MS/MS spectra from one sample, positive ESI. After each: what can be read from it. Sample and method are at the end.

{"spectrum": "F1", "precursor": 301.2518, "precursorCharge": "1+", "mass_to_charge": [95.0854, 107.0855, 121.1011, 133.1006, 135.1167, 147.1167, 149.1324, 159.1166, 161.1319, 173.1323, 175.1486, 189.1638, 283.2412, 301.2516], "intensity": [32, 30, 24, 23, 60, 36, 30, 24, 39, 27, 28, 34, 100, 84], "label": ["C7H11+", "C8H11+ (C13H22O lost)", "C9H13+ (C12H20O lost)", "C10H13+ (C11H20O lost)", "C10H15+ (C11H18O lost)", "C11H15+ (C10H18O lost)", "C11H17+ (C10H16O lost)", "C12H15+ (C9H18O lost)", "C12H17+ (C9H16O lost)", "C13H17+ (C8H16O lost)", "C13H19+ (C8H14O lost)", "C14H21+ (C7H12O lost)", "C21H31+ (H2O lost)", "C21H33O+ (precursor)"]}
ID: Ion formula C21H33O+; adduct and structure open. Confidence 1.00. RT 6.6 min.

{"spectrum": "F2", "precursor": 464.3132, "precursorCharge": "1+", "mass_to_charge": [55.0548, 58.0657, 69.0702, 81.0701, 83.0856, 95.0855, 155.0105, 292.2993, 293.3019, 310.3094, 311.3110, 390.2784, 446.3014, 464.3109], "intensity": [3, 4, 6, 4, 3, 11, 3, 100, 6, 46, 3, 5, 25, 20], "label": ["", "", "C5H9+", "C6H9+", "", "C7H11+", "", "C20H38N+ (C3H9O6P lost)", "", "C20H40NO+ (C3H7O5P lost)", "", "", "C23H45NO5P+ (H2O lost)", "C23H47NO6P+ (precursor)"]}
ID: Likely formula C23H46NO6P ([M+H]+, ion C23H47NO6P+). Confidence 0.96. RT 6.5 min.
Chance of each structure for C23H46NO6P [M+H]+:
  CCCCCC=CCC=CCCCCCCCCNCCOP(=O)(O)OCC(O)CO (in silico) (0.13)
  something else (0.87)

{"spectrum": "F3", "precursor": 277.2158, "precursorCharge": "1+", "mass_to_charge": [67.0548, 79.0545, 81.0700, 91.0543, 93.0699, 95.0857, 107.0859, 121.1010, 133.1015, 135.1168, 147.1171, 149.1321, 161.1331, 277.2158], "intensity": [19, 24, 25, 5, 39, 17, 16, 100, 7, 44, 5, 6, 7, 95], "label": ["C5H7+", "C6H7+ (C12H22O2 lost)", "C6H9+ (C12H20O2 lost)", "C7H7+ (C11H22O2 lost)", "C7H9+ (C11H20O2 lost)", "C7H11+ (C11H18O2 lost)", "C8H11+ (C10H18O2 lost)", "C9H13+ (C9H16O2 lost)", "C10H13+ (C8H16O2 lost)", "C10H15+ (C8H14O2 lost)", "C11H15+ (C7H14O2 lost)", "C11H17+ (C7H12O2 lost)", "C12H17+ (C6H12O2 lost)", "C18H29O2+ (precursor)"]}
ID: Ion formula C18H29O2+; adduct and structure open. Confidence 1.00. RT 6.2 min.

{"spectrum": "F4", "precursor": 469.2924, "precursorCharge": "1+", "mass_to_charge": [55.0546, 57.0338, 57.0703, 69.0702, 71.0857, 83.0855, 97.1010, 98.9841, 129.8625, 155.0102, 173.0209, 229.0478, 316.3647, 379.1485], "intensity": [3, 3, 4, 4, 2, 5, 3, 50, 2, 100, 12, 9, 3, 2], "label": ["", "", "", "C5H9+", "", "C6H11+", "", "H4O4P+", "", "C3H8O5P+", "C3H10O6P+", "C6H14O7P+", "", ""]}
ID: Lipid LPG O-16:1 (C22H45O8P, [M+H]+); chains and positions are not fixed. Confidence 0.92. RT 6.7 min.

{"spectrum": "F5", "precursor": 454.2922, "precursorCharge": "1+", "mass_to_charge": [57.0702, 62.0604, 69.0703, 71.0858, 83.0856, 85.1012, 97.1013, 98.9841, 155.0101, 173.0212, 229.0472, 282.2784, 313.2733, 314.2764], "intensity": [5, 29, 4, 17, 14, 6, 4, 38, 98, 18, 14, 13, 100, 6], "label": ["C4H9+", "C2H8NO+", "C5H9+", "C5H11+", "C6H11+", "C6H13+", "C7H13+", "H4O4P+", "C3H8O5P+", "C3H10O6P+", "C6H14O7P+", "C18H36NO+ (C3H9O6P lost)", "C19H37O3+ (C2H8NO4P lost)", ""]}
ID: lysophosphatidylethanolamine; LPE 16:0; C21H44NO7P; [M+H]+. Branching and the place of the chain on the backbone are not determined. RT 6.2 min.

{"spectrum": "F6", "precursor": 339.2892, "precursorCharge": "1+", "mass_to_charge": [55.0547, 57.0339, 57.0703, 67.0544, 69.0701, 81.0700, 83.0856, 93.0698, 95.0855, 97.1011, 109.1011, 121.1011, 135.1169, 339.2896], "intensity": [15, 10, 9, 15, 38, 22, 25, 9, 32, 26, 13, 15, 10, 100], "label": ["C4H7+", "C3H5O+", "C4H9+", "C5H7+", "C5H9+", "C6H9+", "C6H11+", "C7H9+", "C7H11+", "C7H13+", "C8H13+", "C9H13+", "C10H15+", "C21H39O3+ (precursor)"]}
ID: Ion formula C21H39O3+; adduct and structure open. Confidence 1.00. RT 6.7 min.

{"spectrum": "F7", "precursor": 522.3549, "precursorCharge": "1+", "mass_to_charge": [60.0813, 86.0964, 88.9595, 104.1068, 125.0001, 172.9533, 184.0731, 270.2760, 434.8489, 454.2407, 522.3541], "intensity": [5, 25, 2, 98, 4, 3, 100, 2, 2, 3, 5], "label": ["C3H10N+", "C5H12N+", "", "C5H14NO+", "C2H6O4P+", "", "C5H15NO4P+", "", "", "", "C26H53NO7P+ (precursor)"]}
ID: lysophosphatidylcholine; LPC 18:1; C26H52NO7P; [M+H]+. The chain is known only by its carbons and double bonds. RT 6.5 min.

{"spectrum": "F8", "precursor": 496.3392, "precursorCharge": "1+", "mass_to_charge": [60.0811, 80.9334, 86.0965, 95.0857, 104.1069, 124.9999, 184.0732, 208.0461, 478.3260, 496.3380], "intensity": [2, 2, 18, 2, 85, 4, 100, 2, 3, 11], "label": ["", "", "C5H12N+", "", "C5H14NO+", "", "C5H15NO4P+", "", "", "C24H51NO7P+ (precursor)"]}
ID: Level 3: LPC 16:0 | C24H50NO7P | [M+H]+. RT 6.3 min.

{"spectrum": "F9", "precursor": 283.2413, "precursorCharge": "1+", "mass_to_charge": [81.0698, 95.0854, 107.0855, 119.0856, 123.1165, 147.1169, 149.1324, 173.1324, 187.1477, 189.1636, 201.1637, 213.1634, 227.1796, 283.2414], "intensity": [9, 8, 6, 6, 5, 6, 6, 11, 7, 12, 8, 5, 7, 100], "label": ["C6H9+", "C7H11+ (C14H20 lost)", "C8H11+ (C13H20 lost)", "C9H11+ (C12H20 lost)", "C9H15+ (C12H16 lost)", "C11H15+ (C10H16 lost)", "C11H17+ (C10H14 lost)", "C13H17+ (C8H14 lost)", "C14H19+ (C7H12 lost)", "C14H21+ (C7H10 lost)", "C15H21+ (C6H10 lost)", "C16H21+ (C5H10 lost)", "C17H23+ (C4H8 lost)", "C21H31+ (precursor)"]}
ID: Ion formula C21H31+; adduct and structure open. Confidence 0.95. RT 6.6 min.
Chance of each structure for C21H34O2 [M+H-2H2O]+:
  C=CC1CCC2C3C(O)CC4CC(O)CCC4(C)C3CCC12C (0.16)
  C=CC1CCC2C3CCC4CC(O)CCC4(C)C3CC(O)C12C (0.09)
  something else (0.75)

{"spectrum": "F10", "precursor": 421.2322, "precursorCharge": "1+", "mass_to_charge": [90.9774, 146.9817, 191.0672, 203.0444, 221.0542, 260.1118, 321.1422, 421.2332], "intensity": [6, 80, 6, 6, 10, 5, 39, 100], "label": ["", "C2H5NaO4P+", "", "C6H13NaO4P+", "C6H15NaO5P+", "", "", "C18H39NaO7P+ (precursor)"]}
ID: Likely formula C18H39O7P ([M+Na]+, ion C18H39NaO7P+). Confidence 0.99. RT 6.5 min.
Chance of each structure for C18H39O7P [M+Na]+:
  Tri(butoxyethyl)phosphate, CCCCOCCOP(=O)(OCCOCCCC)OCCOCCCC (0.17)
  something else (0.83)

{"spectrum": "F11", "precursor": 332.3307, "precursorCharge": "1+", "mass_to_charge": [58.0655, 91.0542, 212.9628, 240.2691, 332.3312], "intensity": [14, 50, 7, 26, 100], "label": ["C3H8N+", "C7H7+", "", "C16H34N+ (C7H8 lost)", "C23H42N+ (precursor)"]}
ID: Benzyl-dimethyl-tetradecylammonium, CCCCCCCCCCCCCC[N+](C)(C)Cc1ccccc1 or a close isomer (C23H42N, [M]+). Confidence 0.96. RT 7.1 min.
Chance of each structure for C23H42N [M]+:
  Benzyl-dimethyl-tetradecylammonium, CCCCCCCCCCCCCC[N+](C)(C)Cc1ccccc1 (0.96)
  something else (0.04)

{"spectrum": "F12", "precursor": 413.3051, "precursorCharge": "1+", "mass_to_charge": [81.0702, 95.0855, 107.0855, 109.1011, 119.0857, 121.1014, 135.1167, 161.0963, 163.1117, 175.1123, 277.2164, 367.2994, 395.2946, 413.3040], "intensity": [20, 19, 10, 11, 11, 22, 37, 12, 11, 10, 51, 20, 23, 100], "label": ["C6H9+", "C7H11+", "C8H11+", "C8H13+", "C9H11+", "C9H13+", "C10H15+", "C11H13O+", "C11H15O+", "C12H15O+", "C18H29O2+ (C9H12O lost)", "C26H39O+ (CH2O2 lost)", "C27H39O2+ (H2O lost)", "C27H41O3+ (precursor)"]}
ID: Ion formula C27H41O3+; adduct and structure open. Confidence 1.00. RT 7.3 min.

{"spectrum": "F13", "precursor": 283.2414, "precursorCharge": "1+", "mass_to_charge": [81.0700, 95.0854, 109.1009, 121.1009, 135.1167, 147.1167, 149.1326, 159.1167, 173.1323, 175.1479, 187.1478, 201.1631, 227.1800, 283.2414], "intensity": [8, 10, 7, 6, 7, 8, 6, 10, 11, 5, 9, 10, 7, 100], "label": ["C6H9+", "C7H11+ (C14H20 lost)", "C8H13+ (C13H18 lost)", "C9H13+ (C12H18 lost)", "C10H15+ (C11H16 lost)", "C11H15+ (C10H16 lost)", "C11H17+ (C10H14 lost)", "C12H15+ (C9H16 lost)", "C13H17+ (C8H14 lost)", "C13H19+ (C8H12 lost)", "C14H19+ (C7H12 lost)", "C15H21+ (C6H10 lost)", "C17H23+ (C4H8 lost)", "C21H31+ (precursor)"]}
ID: Ion formula C21H31+; adduct and structure open. Confidence 0.95. RT 6.2 min.
Chance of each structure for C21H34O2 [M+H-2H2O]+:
  C=CC1CCC2C3C(O)CC4CC(O)CCC4(C)C3CCC12C (0.16)
  C=CC1CCC2C3CCC4CC(O)CCC4(C)C3CC(O)C12C (0.09)
  something else (0.75)

{"spectrum": "F14", "precursor": 323.2727, "precursorCharge": "1+", "mass_to_charge": [81.0699, 95.0853, 109.1012, 135.1167, 147.1170, 159.1166, 161.1322, 173.1324, 175.1479, 187.1479, 199.1478, 213.1635, 227.1790, 323.2730], "intensity": [8, 9, 7, 6, 8, 8, 7, 8, 6, 8, 7, 16, 9, 100], "label": ["C6H9+", "C7H11+", "C8H13+", "C10H15+ (C14H20 lost)", "C11H15+ (C13H20 lost)", "C12H15+ (C12H20 lost)", "C12H17+ (C12H18 lost)", "C13H17+ (C11H18 lost)", "C13H19+ (C11H16 lost)", "C14H19+ (C10H16 lost)", "C15H19+ (C9H16 lost)", "C16H21+ (C8H14 lost)", "C17H23+ (C7H12 lost)", "C24H35+ (precursor)"]}
ID: Ion formula C24H35+; adduct and structure open. Confidence 0.94. RT 6.6 min.

{"spectrum": "F15", "precursor": 524.3707, "precursorCharge": "1+", "mass_to_charge": [60.0812, 64.9620, 82.9733, 86.0965, 102.0056, 104.1069, 124.9998, 184.0732, 185.0761, 384.1674, 458.2109, 524.3708], "intensity": [4, 2, 2, 18, 2, 84, 4, 100, 3, 3, 3, 3], "label": ["", "", "", "C5H12N+", "", "C5H14NO+", "C2H6O4P+", "C5H15NO4P+", "", "", "", "C26H55NO7P+ (precursor)"]}
ID: Level 3: LPC 18:0 | C26H54NO7P | [M+H]+. RT 7.0 min.

{"spectrum": "F16", "precursor": 245.2261, "precursorCharge": "1+", "mass_to_charge": [81.0700, 93.0698, 95.0851, 105.0700, 107.0859, 119.0854, 121.1009, 133.1011, 135.1172, 147.1167, 149.1333, 161.1324, 175.1485, 245.2262], "intensity": [20, 16, 19, 12, 12, 16, 21, 28, 13, 21, 12, 23, 14, 100], "label": ["C6H9+ (C12H20 lost)", "C7H9+ (C11H20 lost)", "C7H11+ (C11H18 lost)", "C8H9+ (C10H20 lost)", "C8H11+ (C10H18 lost)", "C9H11+ (C9H18 lost)", "C9H13+ (C9H16 lost)", "C10H13+ (C8H16 lost)", "C10H15+ (C8H14 lost)", "C11H15+ (C7H14 lost)", "C11H17+ (C7H12 lost)", "C12H17+ (C6H12 lost)", "C13H19+ (C5H10 lost)", "C18H29+ (precursor)"]}
ID: Ion formula C18H29+; adduct and structure open. Confidence 1.00. RT 6.4 min.

{"spectrum": "F17", "precursor": 149.0232, "precursorCharge": "1+", "mass_to_charge": [65.0389, 67.0546, 69.0700, 79.0543, 81.0699, 93.0335, 93.0698, 95.0857, 98.0364, 107.0854, 111.0441, 121.0283, 121.1013, 149.0233], "intensity": [6, 2, 1, 3, 6, 2, 10, 1, 1, 8, 1, 24, 3, 100], "label": ["C5H5+ (C3O3 lost)", "", "", "", "", "C6H5O+ (C2O2 lost)", "", "", "", "", "", "C7H5O2+ (CO lost)", "", "C8H5O3+ (precursor)"]}
ID: Ion formula C8H5O3+; adduct and structure open. Confidence 1.00. RT 6.7 min.

{"spectrum": "F18", "precursor": 438.2974, "precursorCharge": "1+", "mass_to_charge": [55.0548, 69.0703, 70.0654, 83.0856, 84.0808, 155.0103, 266.2838, 267.2870, 284.2943, 285.2975, 364.2612, 420.2867, 421.2899, 438.2977], "intensity": [2, 3, 2, 2, 12, 3, 100, 9, 43, 5, 4, 16, 2, 15], "label": ["", "", "", "C6H11+", "C5H10N+", "C3H8O5P+", "C18H36N+ (C3H9O6P lost)", "", "C18H38NO+ (C3H7O5P lost)", "", "C18H39NO4P+ (C3H6O2 lost)", "C21H43NO5P+ (H2O lost)", "", "C21H45NO6P+ (precursor)"]}
ID: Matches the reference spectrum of LPE O-16:1: C21H44NO6P, ion [M+H]+. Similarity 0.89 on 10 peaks. RT 6.4 min.

{"spectrum": "F19", "precursor": 399.3255, "precursorCharge": "1+", "mass_to_charge": [81.0699, 83.0856, 95.0855, 107.0855, 109.1012, 121.1011, 133.1012, 135.1166, 147.1168, 149.1325, 161.1324, 175.1480, 215.1794, 399.3252], "intensity": [30, 20, 40, 20, 22, 25, 21, 29, 28, 23, 37, 20, 23, 100], "label": ["C6H9+", "C6H11+", "C7H11+", "C8H11+", "C8H13+", "C9H13+", "C10H13+", "C10H15+", "C11H15+", "C11H17+", "C12H17+", "C13H19+", "C16H23+ (C11H20O2 lost)", "C27H43O2+ (precursor)"]}
ID: Likely formula C27H46O4 ([M+H-2H2O]+, ion C27H43O2+). Confidence 0.73. RT 6.7 min.
Chance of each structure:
  3beta,7beta-Dihydroxy-5beta-cholestan-26-oic acid, CC(CCCC(C)C1CCC2C3C(O)CC4CC(O)CCC4(C)C3CCC12C)C(=O)O as [M+H-2H2O]+ (0.21)
  3-hydroxy-5-cholestenoic acid, CC(CCCC(C)C1CCC2C3CC=C4CC(O)CCC4(C)C3CCC12C)C(=O)O as [M+H-H2O]+ (0.20)
  something else (0.59)

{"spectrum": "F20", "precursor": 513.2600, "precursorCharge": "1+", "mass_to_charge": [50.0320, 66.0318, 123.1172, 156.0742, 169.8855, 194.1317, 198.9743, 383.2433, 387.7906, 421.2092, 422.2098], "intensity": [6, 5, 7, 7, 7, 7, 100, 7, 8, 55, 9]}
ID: Unknown. RT 6.7 min.

{"spectrum": "F21", "precursor": 341.2835, "precursorCharge": "1+", "mass_to_charge": [81.0700, 95.0856, 107.0852, 109.1011, 121.1010, 135.1165, 149.1323, 159.1165, 187.1471, 213.1632, 227.1799, 323.2729, 324.2763, 341.2836], "intensity": [14, 15, 13, 12, 12, 13, 10, 16, 12, 18, 12, 70, 10, 100], "label": ["C6H9+", "C7H11+", "C8H11+", "C8H13+", "C9H13+", "C10H15+", "C11H17+ (C13H20O lost)", "C12H15+ (C12H22O lost)", "C14H19+ (C10H18O lost)", "C16H21+ (C8H16O lost)", "C17H23+ (C7H14O lost)", "C24H35+ (H2O lost)", "", "C24H37O+ (precursor)"]}
ID: Ion formula C24H37O+; adduct and structure open. Confidence 1.00. RT 6.6 min.
Chance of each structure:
  CC(CCC=O)C1CCC2C3CCC4CC(O)CCC4(C)C3=CCC12C as [M+H-H2O]+ (0.04)
  CC(=O)CCCC1CCC2C3CC=C4CC(O)CCC4(C)C3CCC12C as [M+H-H2O]+ (0.03)
  Lithocholic acid, CC(CCC(=O)O)C1CCC2C3CCC4CC(O)CCC4(C)C3CCC12C as [M+H-2H2O]+ (0.03)
  something else (0.90)

{"spectrum": "F22", "precursor": 344.3158, "precursorCharge": "1+", "mass_to_charge": [60.0449, 66.9208, 71.9665, 88.0757, 282.2799, 300.2891, 344.3188], "intensity": [71, 5, 6, 100, 32, 15, 26], "label": ["C2H6NO+", "", "", "C4H10NO+", "C18H36NO+ (C2H6O2 lost)", "C18H38NO2+ (C2H4O lost)", "C20H42NO3+ (precursor)"]}
ID: Ion formula C20H42NO3+; adduct and structure open. Confidence 0.98. RT 6.3 min.
Chance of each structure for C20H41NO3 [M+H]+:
  4-(hydroxymethyl)-2-methyl-6-tetradecyl-1,3-oxazinan-5-ol, CCCCCCCCCCCCCCC1OC(C)NC(CO)C1O (0.39)
  something else (0.61)

{"spectrum": "F23", "precursor": 359.2941, "precursorCharge": "1+", "mass_to_charge": [67.0546, 81.0699, 93.0698, 95.0854, 107.0854, 109.1011, 121.1011, 123.1166, 135.1167, 149.1324, 163.1481, 177.1635, 195.1378, 359.2943], "intensity": [16, 49, 24, 67, 39, 39, 51, 17, 78, 56, 32, 16, 23, 100], "label": ["C5H7+", "C6H9+", "C7H9+", "C7H11+", "C8H11+", "C8H13+", "C9H13+", "C9H15+", "C10H15+", "C11H17+", "C12H19+ (C12H20O2 lost)", "C13H21+ (C11H18O2 lost)", "C12H19O2+ (C12H20 lost)", "C24H39O2+ (precursor)"]}
ID: Neutral formula C24H40O3 ([M+H-H2O]+); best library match Lithocholic acid, SMILES CC(CCC(=O)O)C1CCC2C3CCC4CC(O)CCC4(C)C3CCC12C. RT 6.6 min.

{"spectrum": "F24", "precursor": 466.3289, "precursorCharge": "1+", "mass_to_charge": [55.0548, 67.0546, 83.0856, 84.0808, 98.9841, 126.0214, 155.0106, 294.3149, 295.3178, 312.3256, 313.3288, 392.2924, 448.3182, 466.3300], "intensity": [2, 2, 5, 11, 2, 2, 5, 100, 14, 49, 3, 7, 17, 19], "label": ["", "", "C6H11+", "C5H10N+", "", "", "C3H8O5P+", "C20H40N+ (C3H9O6P lost)", "", "C20H42NO+ (C3H7O5P lost)", "", "C20H43NO4P+ (C3H6O2 lost)", "C23H47NO5P+ (H2O lost)", "C23H49NO6P+ (precursor)"]}
ID: Likely formula C23H48NO6P ([M+H]+, ion C23H49NO6P+). Confidence 0.97. RT 7.0 min.
Chance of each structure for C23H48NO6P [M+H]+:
  CCCCCCCCC=CCCCCCCCCNCCOP(=O)(O)OCC(O)CO (in silico) (0.09)
  something else (0.91)

{"spectrum": "F25", "precursor": 455.3338, "precursorCharge": "1+", "mass_to_charge": [115.0365, 116.0396, 363.2866, 455.3339], "intensity": [47, 2, 3, 100], "label": ["C3H8NaO3+", "", "C21H40NaO3+ (C3H8O3 lost)", "C24H48NaO6+ (precursor)"]}
ID: Likely formula C24H48O6 ([M+Na]+, ion C24H48NaO6+). Confidence 1.00. RT 7.0 min.

{"spectrum": "F26", "precursor": 476.2742, "precursorCharge": "1+", "mass_to_charge": [71.0858, 120.9662, 145.9977, 164.0081, 176.9925, 195.0025, 313.2729, 314.2750, 353.2650, 415.2210, 416.2265, 433.2318, 434.2350, 476.2750], "intensity": [5, 19, 8, 3, 11, 11, 41, 3, 4, 28, 4, 100, 11, 23], "label": ["", "", "C2H6NNaO3P+", "C2H8NNaO4P+", "C3H7NaO5P+", "C3H9NaO6P+", "C19H37O3+ (C2H7NNaO4P lost)", "", "C19H38NaO4+ (C2H6NO3P lost)", "C19H37NaO6P+ (C2H7NO lost)", "", "C19H39NaO7P+ (C2H5N lost)", "", "C21H44NNaO7P+ (precursor)"]}
ID: LPE 16:0, C21H44NO7P, [M+Na]+ (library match). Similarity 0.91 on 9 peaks. RT 6.2 min.

{"spectrum": "F27", "precursor": 480.3083, "precursorCharge": "1+", "mass_to_charge": [62.0604, 69.0703, 81.0700, 83.0856, 95.0856, 97.1012, 98.9848, 109.1012, 121.1012, 135.1170, 220.9898, 308.2955, 339.2893, 340.2930], "intensity": [38, 11, 7, 11, 15, 5, 3, 5, 4, 3, 3, 12, 100, 18], "label": ["C2H8NO+", "C5H9+", "C6H9+", "C6H11+", "C7H11+", "C7H13+", "", "C8H13+", "", "", "", "C20H38NO+ (C3H9O6P lost)", "C21H39O3+ (C2H8NO4P lost)", ""]}
ID: Lipid: LPE 18:1 (C23H46NO7P, [M+H]+). RT 6.3 min.

{"spectrum": "F28", "precursor": 285.2571, "precursorCharge": "1+", "mass_to_charge": [81.0701, 95.0855, 109.1013, 121.1011, 123.1167, 135.1166, 147.1171, 149.1324, 161.1326, 163.1485, 175.1474, 189.1644, 203.1793, 285.2571], "intensity": [15, 12, 16, 12, 10, 16, 4, 11, 14, 6, 20, 11, 5, 100], "label": ["C6H9+", "C7H11+ (C14H22 lost)", "C8H13+ (C13H20 lost)", "C9H13+ (C12H20 lost)", "C9H15+ (C12H18 lost)", "C10H15+ (C11H18 lost)", "C11H15+ (C10H18 lost)", "C11H17+ (C10H16 lost)", "C12H17+ (C9H16 lost)", "C12H19+ (C9H14 lost)", "C13H19+ (C8H14 lost)", "C14H21+ (C7H12 lost)", "C15H23+ (C6H10 lost)", "C21H33+ (precursor)"]}
ID: Ion formula C21H33+; adduct and structure open. Confidence 1.00. RT 6.3 min.
Chance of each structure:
  pregnanediol, CC(O)C1CCC2C3CCC4CC(O)CCC4(C)C3CCC12C as [M+H-2H2O]+ (0.46)
  5alpha-pregnene-3beta-ol, C=CC1CCC2C3CCC4CC(O)CCC4(C)C3CCC12C as [M+H-H2O]+ (0.04)
  something else (0.50)

{"spectrum": "F29", "precursor": 482.3601, "precursorCharge": "1+", "mass_to_charge": [60.0811, 86.0963, 98.0054, 104.1069, 105.1101, 124.9998, 149.8929, 184.0737, 482.3593], "intensity": [2, 15, 1, 100, 3, 4, 2, 12, 13], "label": ["C3H10N+", "C5H12N+", "", "C5H14NO+", "", "C2H6O4P+", "", "C5H15NO4P+", "C24H53NO6P+ (precursor)"]}
ID: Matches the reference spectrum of LPC O-16:0: C24H52NO6P, ion [M+H]+. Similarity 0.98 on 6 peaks. RT 6.4 min.

{"spectrum": "F30", "precursor": 497.3239, "precursorCharge": "1+", "mass_to_charge": [69.0701, 83.0859, 95.0850, 97.1014, 98.9842, 111.1172, 131.8387, 155.0104, 173.0210, 200.0669, 206.0079, 229.0461, 299.1208], "intensity": [4, 5, 4, 4, 55, 3, 3, 100, 21, 3, 3, 6, 4], "label": ["", "C6H11+", "", "", "H4O4P+", "", "", "C3H8O5P+", "C3H10O6P+", "", "", "C6H14O7P+", ""]}
ID: Lipid LPG O-18:1 (C24H49O8P, [M+H]+); chains and positions are not fixed. Confidence 0.94. RT 7.6 min.

{"spectrum": "F31", "precursor": 299.2367, "precursorCharge": "1+", "mass_to_charge": [81.0702, 93.0699, 102.9126, 107.0855, 281.2242, 299.2367], "intensity": [21, 7, 5, 10, 7, 100], "label": ["C6H9+", "C7H9+", "", "C8H11+ (C13H20O lost)", "", "C21H31O+ (precursor)"]}
ID: Ion formula C21H31O+; adduct and structure open. Confidence 0.99. RT 7.5 min.

{"spectrum": "F32", "precursor": 209.1534, "precursorCharge": "1+", "mass_to_charge": [81.0701, 84.9596, 93.0698, 95.0855, 107.0855, 109.1012, 117.9593, 121.1010, 135.0803, 147.1165, 149.1324, 173.1329, 191.1431, 209.1539], "intensity": [30, 20, 34, 94, 52, 24, 20, 28, 13, 8, 100, 14, 32, 42], "label": ["C6H9+ (C7H12O2 lost)", "", "C7H9+ (C6H12O2 lost)", "C7H11+ (C6H10O2 lost)", "C8H11+ (C5H10O2 lost)", "C8H13+ (C5H8O2 lost)", "", "C9H13+ (C4H8O2 lost)", "C9H11O+ (C4H10O lost)", "C11H15+ (C2H6O2 lost)", "C11H17+ (C2H4O2 lost)", "C13H17+ (2 H2O lost)", "C13H19O+ (H2O lost)", "C13H21O2+ (precursor)"]}
ID: Ion formula C13H21O2+; adduct and structure open. Confidence 1.00. RT 6.7 min.

{"spectrum": "F33", "precursor": 249.1845, "precursorCharge": "1+", "mass_to_charge": [81.0700, 93.0699, 95.0855, 107.0855, 109.1012, 121.1008, 133.1010, 135.1168, 149.1327, 189.1637, 193.1218, 213.1640, 231.1747, 249.1845], "intensity": [22, 30, 27, 34, 14, 29, 17, 82, 16, 22, 14, 18, 17, 100], "label": ["C6H9+ (C10H16O2 lost)", "C7H9+ (C9H16O2 lost)", "C7H11+ (C9H14O2 lost)", "C8H11+ (C8H14O2 lost)", "C8H13+ (C8H12O2 lost)", "C9H13+ (C7H12O2 lost)", "C10H13+ (C6H12O2 lost)", "C10H15+ (C6H10O2 lost)", "C11H17+ (C5H8O2 lost)", "C14H21+ (C2H4O2 lost)", "C12H17O2+ (C4H8 lost)", "C16H21+ (2 H2O lost)", "C16H23O+ (H2O lost)", "C16H25O2+ (precursor)"]}
ID: Ion formula C16H25O2+; adduct and structure open. Confidence 1.00. RT 6.7 min.

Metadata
Organism: Rattus
Acquired on: Q Exactive
Preparation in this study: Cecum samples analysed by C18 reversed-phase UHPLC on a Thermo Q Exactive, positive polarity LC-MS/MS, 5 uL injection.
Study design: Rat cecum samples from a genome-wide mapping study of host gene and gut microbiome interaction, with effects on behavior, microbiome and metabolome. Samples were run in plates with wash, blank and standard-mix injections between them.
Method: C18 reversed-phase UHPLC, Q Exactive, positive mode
Material: cecum
Project: SEED - Rat Cecum
